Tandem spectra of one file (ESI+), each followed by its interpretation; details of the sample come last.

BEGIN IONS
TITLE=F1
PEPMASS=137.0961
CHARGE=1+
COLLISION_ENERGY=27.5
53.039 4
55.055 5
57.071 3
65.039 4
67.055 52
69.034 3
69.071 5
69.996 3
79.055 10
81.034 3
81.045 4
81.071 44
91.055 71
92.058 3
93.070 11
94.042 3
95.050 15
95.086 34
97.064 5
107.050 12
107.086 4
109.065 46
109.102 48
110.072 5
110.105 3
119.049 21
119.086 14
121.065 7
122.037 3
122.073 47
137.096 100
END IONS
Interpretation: Ion formula C9H13O+; adduct and structure open.
Peak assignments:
- 53.039 C4H5+ (C5H8O lost)
- 55.055 C4H7+ (C5H6O lost)
- 57.071 C4H9+ (C5H4O lost)
- 65.039 C5H5+ (C4H8O lost)
- 67.055 C5H7+ (C4H6O lost)
- 69.034 C4H5O+ (C5H8 lost)
- 69.071 C5H9+ (C4H4O lost)
- 79.055 C6H7+ (C3H6O lost)
- 81.034 C5H5O+ (C4H8 lost)
- 81.071 C6H9+ (C3H4O lost)
- 91.055 C7H7+ (C2H6O lost)
- 93.070 C7H9+ (C2H4O lost)
- 95.050 C6H7O+ (C3H6 lost)
- 95.086 C7H11+ (C2H2O lost)
- 97.064 C6H9O+ (C3H4 lost)
- 107.050 C7H7O+ (C2H6 lost)
- 107.086 C8H11+ (CH2O lost)
- 109.065 C7H9O+ (C2H4 lost)
- 109.102 C8H13+ (CO lost)
- 119.086 C9H11+ (H2O lost)
- 121.065 C8H9O+ (CH4 lost)
- 122.073 C8H10O+•
- 137.096 C9H13O+ (precursor)
Chance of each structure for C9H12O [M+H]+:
- Mesitol, Cc1cc(C)c(O)c(C)c1: 8%
- 2,3,6-Trimethylphenol, Cc1ccc(C)c(O)c1C: 4%
- none of these: 88%

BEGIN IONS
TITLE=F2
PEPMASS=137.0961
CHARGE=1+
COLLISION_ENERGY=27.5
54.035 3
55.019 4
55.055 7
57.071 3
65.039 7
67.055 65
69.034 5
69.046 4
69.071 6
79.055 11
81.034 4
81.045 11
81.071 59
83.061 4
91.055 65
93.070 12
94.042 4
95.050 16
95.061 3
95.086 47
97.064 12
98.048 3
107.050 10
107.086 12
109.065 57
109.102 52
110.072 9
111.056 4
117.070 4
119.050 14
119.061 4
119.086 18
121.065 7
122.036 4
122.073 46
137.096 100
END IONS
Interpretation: C9H13O+; most likely C9H12O as [M+H]+. No structure assigned.
Peak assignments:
- 55.019 C3H3O+ (C6H10 lost)
- 55.055 C4H7+ (C5H6O lost)
- 57.071 C4H9+ (C5H4O lost)
- 65.039 C5H5+ (C4H8O lost)
- 67.055 C5H7+ (C4H6O lost)
- 69.034 C4H5O+ (C5H8 lost)
- 69.071 C5H9+ (C4H4O lost)
- 79.055 C6H7+ (C3H6O lost)
- 81.034 C5H5O+ (C4H8 lost)
- 81.071 C6H9+ (C3H4O lost)
- 91.055 C7H7+ (C2H6O lost)
- 93.070 C7H9+ (C2H4O lost)
- 95.050 C6H7O+ (C3H6 lost)
- 95.086 C7H11+ (C2H2O lost)
- 97.064 C6H9O+ (C3H4 lost)
- 107.050 C7H7O+ (C2H6 lost)
- 107.086 C8H11+ (CH2O lost)
- 109.065 C7H9O+ (C2H4 lost)
- 109.102 C8H13+ (CO lost)
- 119.086 C9H11+ (H2O lost)
- 121.065 C8H9O+ (CH4 lost)
- 122.073 C8H10O+•
- 137.096 C9H13O+ (precursor)
Chance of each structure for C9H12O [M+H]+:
- Mesitol, Cc1cc(C)c(O)c(C)c1: 40%
- 2,4,4-trimethylcyclohexa-2,5-dien-1-one, CC1=CC(C)(C)C=CC1=O: 20%
- 2,3,6-Trimethylphenol, Cc1ccc(C)c(O)c1C: 6%
- 3,4,5-trimethylphenol, Cc1cc(O)cc(C)c1C: 5%
- 2,3,5-trimethylphenol, Cc1cc(C)c(C)c(O)c1: 4%
- none of these: 25%

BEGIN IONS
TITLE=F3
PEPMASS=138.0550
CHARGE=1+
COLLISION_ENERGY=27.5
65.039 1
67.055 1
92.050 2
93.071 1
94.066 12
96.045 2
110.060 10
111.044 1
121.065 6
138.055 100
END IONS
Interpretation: Ion formula C7H8NO2+; adduct and structure open. Class: Pyridines and derivatives.
Peak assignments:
- 65.039 C5H5+ (C2H3NO2 lost)
- 67.055 C5H7+ (C2HNO2 lost)
- 92.050 C6H6N+ (CH2O2 lost)
- 94.066 C6H8N+ (CO2 lost)
- 96.045 C5H6NO+ (C2H2O lost)
- 110.060 C6H8NO+ (CO lost)
- 111.044 C6H7O2+ (HCN lost)
- 138.055 C7H8NO2+ (precursor)

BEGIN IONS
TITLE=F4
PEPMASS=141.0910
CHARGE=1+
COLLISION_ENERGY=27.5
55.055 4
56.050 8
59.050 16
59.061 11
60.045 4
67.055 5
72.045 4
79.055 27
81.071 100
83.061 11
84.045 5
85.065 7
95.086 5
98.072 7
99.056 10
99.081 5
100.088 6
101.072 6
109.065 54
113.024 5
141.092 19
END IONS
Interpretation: Ion formula C8H13O2+; adduct and structure open.
Peak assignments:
- 55.055 C4H7+ (C4H6O2 lost)
- 59.050 C3H7O+ (C5H6O lost)
- 67.055 C5H7+ (C3H6O2 lost)
- 79.055 C6H7+ (C2H6O2 lost)
- 81.071 C6H9+ (C2H4O2 lost)
- 85.065 C5H9O+ (C3H4O lost)
- 95.086 C7H11+ (CH2O2 lost)
- 99.081 C6H11O+ (C2H2O lost)
- 109.065 C7H9O+ (CH4O lost)
- 141.092 C8H13O2+ (precursor)

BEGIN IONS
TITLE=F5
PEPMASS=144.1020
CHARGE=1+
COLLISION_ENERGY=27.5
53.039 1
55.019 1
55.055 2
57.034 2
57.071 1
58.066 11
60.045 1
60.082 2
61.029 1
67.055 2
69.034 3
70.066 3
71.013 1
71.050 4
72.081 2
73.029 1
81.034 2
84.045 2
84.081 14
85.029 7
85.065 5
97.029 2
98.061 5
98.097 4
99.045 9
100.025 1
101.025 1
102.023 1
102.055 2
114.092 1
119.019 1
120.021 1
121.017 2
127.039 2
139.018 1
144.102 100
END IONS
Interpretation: Ion formula C7H14NO2+; adduct and structure open.
Peak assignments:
- 53.039 C4H5+ (C3H9NO2 lost)
- 55.019 C3H3O+ (C4H11NO lost)
- 55.055 C4H7+ (C3H7NO2 lost)
- 57.034 C3H5O+ (C4H9NO lost)
- 57.071 C4H9+ (C3H5NO2 lost)
- 58.066 C3H8N+ (C4H6O2 lost)
- 60.045 C2H6NO+ (C5H8O lost)
- 60.082 C3H10N+ (C4H4O2 lost)
- 61.029 C2H5O2+ (C5H9N lost)
- 67.055 C5H7+ (C2H7NO2 lost)
- 69.034 C4H5O+ (C3H9NO lost)
- 70.066 C4H8N+ (C3H6O2 lost)
- 71.013 C3H3O2+ (C4H11N lost)
- 71.050 C4H7O+ (C3H7NO lost)
- 72.081 C4H10N+ (C3H4O2 lost)
- 73.029 C3H5O2+ (C4H9N lost)
- 81.034 C5H5O+ (C2H9NO lost)
- 84.045 C4H6NO+ (C3H8O lost)
- 84.081 C5H10N+ (C2H4O2 lost)
- 85.029 C4H5O2+ (C3H9N lost)
- 85.065 C5H9O+ (C2H5NO lost)
- 98.061 C5H8NO+ (C2H6O lost)
- 98.097 C6H12N+ (CH2O2 lost)
- 99.045 C5H7O2+ (C2H7N lost)
- 102.055 C4H8NO2+ (C3H6 lost)
- 114.092 C6H12NO+ (CH2O lost)
- 144.102 C7H14NO2+ (precursor)

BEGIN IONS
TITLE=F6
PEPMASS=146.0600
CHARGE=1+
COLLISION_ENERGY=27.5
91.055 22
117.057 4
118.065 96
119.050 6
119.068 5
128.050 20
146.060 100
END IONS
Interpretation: Ion formula C9H8NO+; adduct and structure open.
Peak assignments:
- 91.055 C7H7+ (C2HNO lost)
- 118.065 C8H8N+ (CO lost)
- 119.050 C8H7O+ (HCN lost)
- 128.050 C9H6N+ (H2O lost)
- 146.060 C9H8NO+ (precursor)

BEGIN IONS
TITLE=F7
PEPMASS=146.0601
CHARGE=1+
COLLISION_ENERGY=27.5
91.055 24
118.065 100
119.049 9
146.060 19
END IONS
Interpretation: Ion formula C9H8NO+; adduct and structure open.
Peak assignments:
- 91.055 C7H7+ (C2HNO lost)
- 118.065 C8H8N+ (CO lost)
- 119.049 C8H7O+ (HCN lost)
- 146.060 C9H8NO+ (precursor)

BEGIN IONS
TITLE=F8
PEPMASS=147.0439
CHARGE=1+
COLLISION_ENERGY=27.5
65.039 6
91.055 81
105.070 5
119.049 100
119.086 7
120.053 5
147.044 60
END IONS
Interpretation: Ion formula C9H7O2+; adduct and structure open.
Peak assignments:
- 65.039 C5H5+ (C4H2O2 lost)
- 91.055 C7H7+ (C2O2 lost)
- 119.049 C8H7O+ (CO lost)
- 147.044 C9H7O2+ (precursor)

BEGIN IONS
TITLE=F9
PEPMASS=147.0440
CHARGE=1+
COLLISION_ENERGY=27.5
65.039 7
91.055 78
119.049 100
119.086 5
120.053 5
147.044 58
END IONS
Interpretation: Ion formula C9H7O2+; adduct and structure open.
Peak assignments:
- 65.039 C5H5+ (C4H2O2 lost)
- 91.055 C7H7+ (C2O2 lost)
- 119.049 C8H7O+ (CO lost)
- 147.044 C9H7O2+ (precursor)

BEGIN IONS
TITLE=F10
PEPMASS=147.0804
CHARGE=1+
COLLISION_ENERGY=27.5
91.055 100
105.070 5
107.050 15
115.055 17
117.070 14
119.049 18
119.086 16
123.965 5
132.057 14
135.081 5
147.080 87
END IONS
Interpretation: Ion formula C10H11O+; adduct and structure open.
Peak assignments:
- 91.055 C7H7+ (C3H4O lost)
- 105.070 C8H9+ (C2H2O lost)
- 107.050 C7H7O+ (C3H4 lost)
- 115.055 C9H7+ (CH4O lost)
- 117.070 C9H9+ (CH2O lost)
- 119.049 C8H7O+ (C2H4 lost)
- 119.086 C9H11+ (CO lost)
- 132.057 C9H8O+•
- 147.080 C10H11O+ (precursor)

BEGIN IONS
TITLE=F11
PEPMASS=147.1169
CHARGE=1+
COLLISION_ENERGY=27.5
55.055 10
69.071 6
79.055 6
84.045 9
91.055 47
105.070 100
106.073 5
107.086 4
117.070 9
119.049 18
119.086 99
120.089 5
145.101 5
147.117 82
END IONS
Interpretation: Ion formula C11H15+; adduct and structure open.
Peak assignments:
- 55.055 C4H7+ (C7H8 lost)
- 69.071 C5H9+ (C6H6 lost)
- 79.055 C6H7+ (C5H8 lost)
- 91.055 C7H7+ (C4H8 lost)
- 105.070 C8H9+ (C3H6 lost)
- 107.086 C8H11+ (C3H4 lost)
- 117.070 C9H9+ (C2H6 lost)
- 119.086 C9H11+ (C2H4 lost)
- 147.117 C11H15+ (precursor)

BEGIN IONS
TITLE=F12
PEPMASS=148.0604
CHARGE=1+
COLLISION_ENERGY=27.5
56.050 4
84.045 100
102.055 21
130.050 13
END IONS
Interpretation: [M+H]+, C5H9NO4, NC(CCC(=O)O)C(=O)O, glutamic acid [level 2].
Peak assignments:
- 56.050 C3H6N+ (C2H4O4 lost)
- 84.045 C4H6NO+ (CH2O2 + H2O lost)
- 102.055 C4H8NO2+ (CH2O2 lost)
- 130.050 C5H8NO3+ (H2O lost)

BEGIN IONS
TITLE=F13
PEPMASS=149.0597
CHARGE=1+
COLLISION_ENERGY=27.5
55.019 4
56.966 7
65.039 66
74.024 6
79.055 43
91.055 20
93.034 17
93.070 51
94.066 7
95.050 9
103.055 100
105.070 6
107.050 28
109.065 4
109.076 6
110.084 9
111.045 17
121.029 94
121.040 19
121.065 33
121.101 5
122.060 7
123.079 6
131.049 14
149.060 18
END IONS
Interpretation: Ion formula C9H9O2+; adduct and structure open.
Peak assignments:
- 55.019 C3H3O+ (C6H6O lost)
- 65.039 C5H5+ (C4H4O2 lost)
- 79.055 C6H7+ (C3H2O2 lost)
- 91.055 C7H7+ (C2H2O2 lost)
- 93.034 C6H5O+ (C3H4O lost)
- 93.070 C7H9+ (C2O2 lost)
- 95.050 C6H7O+ (C3H2O lost)
- 103.055 C8H7+ (CH2O2 lost)
- 105.070 C8H9+ (CO2 lost)
- 107.050 C7H7O+ (C2H2O lost)
- 111.045 C6H7O2+ (C3H2 lost)
- 121.029 C7H5O2+ (C2H4 lost)
- 121.065 C8H9O+ (CO lost)
- 131.049 C9H7O+ (H2O lost)
- 149.060 C9H9O2+ (precursor)

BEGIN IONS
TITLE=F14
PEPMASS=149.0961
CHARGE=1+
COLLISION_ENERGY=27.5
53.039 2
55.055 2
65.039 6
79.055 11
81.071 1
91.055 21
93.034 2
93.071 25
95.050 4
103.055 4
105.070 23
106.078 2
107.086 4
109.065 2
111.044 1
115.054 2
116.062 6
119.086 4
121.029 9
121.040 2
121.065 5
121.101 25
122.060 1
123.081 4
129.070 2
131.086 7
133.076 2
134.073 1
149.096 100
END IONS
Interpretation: Ion formula C10H13O+; adduct and structure open.
Peak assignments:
- 53.039 C4H5+ (C6H8O lost)
- 55.055 C4H7+ (C6H6O lost)
- 65.039 C5H5+ (C5H8O lost)
- 79.055 C6H7+ (C4H6O lost)
- 81.071 C6H9+ (C4H4O lost)
- 91.055 C7H7+ (C3H6O lost)
- 93.034 C6H5O+ (C4H8 lost)
- 93.071 C7H9+ (C3H4O lost)
- 95.050 C6H7O+ (C4H6 lost)
- 103.055 C8H7+ (C2H6O lost)
- 105.070 C8H9+ (C2H4O lost)
- 107.086 C8H11+ (C2H2O lost)
- 109.065 C7H9O+ (C3H4 lost)
- 115.054 C9H7+ (CH6O lost)
- 116.062 C9H8+•
- 119.086 C9H11+ (CH2O lost)
- 121.065 C8H9O+ (C2H4 lost)
- 121.101 C9H13+ (CO lost)
- 123.081 C8H11O+ (C2H2 lost)
- 131.086 C10H11+ (H2O lost)
- 149.096 C10H13O+ (precursor)

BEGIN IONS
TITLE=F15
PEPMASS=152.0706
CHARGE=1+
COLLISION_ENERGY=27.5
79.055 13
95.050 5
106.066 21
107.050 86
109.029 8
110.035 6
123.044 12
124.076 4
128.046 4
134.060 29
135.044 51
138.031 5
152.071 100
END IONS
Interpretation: Neutral formula C8H11NO3 ([M+H-H2O]+); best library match Norepinephrine, SMILES NCC(O)c1ccc(O)c(O)c1. (Benzenoids > Phenols). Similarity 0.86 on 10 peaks.
Peak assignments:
- 79.055 C6H7+ (C2H3NO2 lost)
- 95.050 C6H7O+ (C2H3NO lost)
- 106.066 C7H8N+ (CH2O2 lost)
- 107.050 C7H7O+ (CH3NO lost)
- 109.029 C6H5O2+ (C2H5N lost)
- 123.044 C7H7O2+ (CH3N lost)
- 134.060 C8H8NO+ (H2O lost)
- 135.044 C8H7O2+ (NH3 lost)
- 152.071 C8H10NO2+ (precursor)

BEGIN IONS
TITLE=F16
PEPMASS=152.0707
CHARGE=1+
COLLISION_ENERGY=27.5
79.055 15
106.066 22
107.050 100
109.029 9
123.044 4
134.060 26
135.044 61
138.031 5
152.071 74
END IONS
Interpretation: [M+H-H2O]+ of Norepinephrine (C8H11NO3); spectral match. NCC(O)c1ccc(O)c(O)c1. (Benzenoids > Phenols).
Peak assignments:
- 79.055 C6H7+ (C2H3NO2 lost)
- 106.066 C7H8N+ (CH2O2 lost)
- 107.050 C7H7O+ (CH3NO lost)
- 109.029 C6H5O2+ (C2H5N lost)
- 123.044 C7H7O2+ (CH3N lost)
- 134.060 C8H8NO+ (H2O lost)
- 135.044 C8H7O2+ (NH3 lost)
- 152.071 C8H10NO2+ (precursor)

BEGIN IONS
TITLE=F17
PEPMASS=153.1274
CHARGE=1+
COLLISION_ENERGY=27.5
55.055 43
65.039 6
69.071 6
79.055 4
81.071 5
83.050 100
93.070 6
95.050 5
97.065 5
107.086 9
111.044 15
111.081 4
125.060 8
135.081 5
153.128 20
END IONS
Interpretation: Ion formula C10H17O+; adduct and structure open.
Peak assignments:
- 55.055 C4H7+ (C6H10O lost)
- 65.039 C5H5+ (C5H12O lost)
- 69.071 C5H9+ (C5H8O lost)
- 79.055 C6H7+ (C4H10O lost)
- 81.071 C6H9+ (C4H8O lost)
- 83.050 C5H7O+ (C5H10 lost)
- 93.070 C7H9+ (C3H8O lost)
- 95.050 C6H7O+ (C4H10 lost)
- 97.065 C6H9O+ (C4H8 lost)
- 107.086 C8H11+ (C2H6O lost)
- 111.081 C7H11O+ (C3H6 lost)
- 153.128 C10H17O+ (precursor)

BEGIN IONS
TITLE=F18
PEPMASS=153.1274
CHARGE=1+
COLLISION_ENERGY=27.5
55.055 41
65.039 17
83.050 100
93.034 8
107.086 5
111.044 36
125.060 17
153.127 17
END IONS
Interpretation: Ion formula C10H17O+; adduct and structure open.
Peak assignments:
- 55.055 C4H7+ (C6H10O lost)
- 65.039 C5H5+ (C5H12O lost)
- 83.050 C5H7O+ (C5H10 lost)
- 107.086 C8H11+ (C2H6O lost)
- 153.127 C10H17O+ (precursor)

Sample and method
Source given for the study: Musa balbisiana
Instrument: Q Exactive
Dataset: Reference metabolome of Musa balbisiana, several tissues, redundant spectra removed
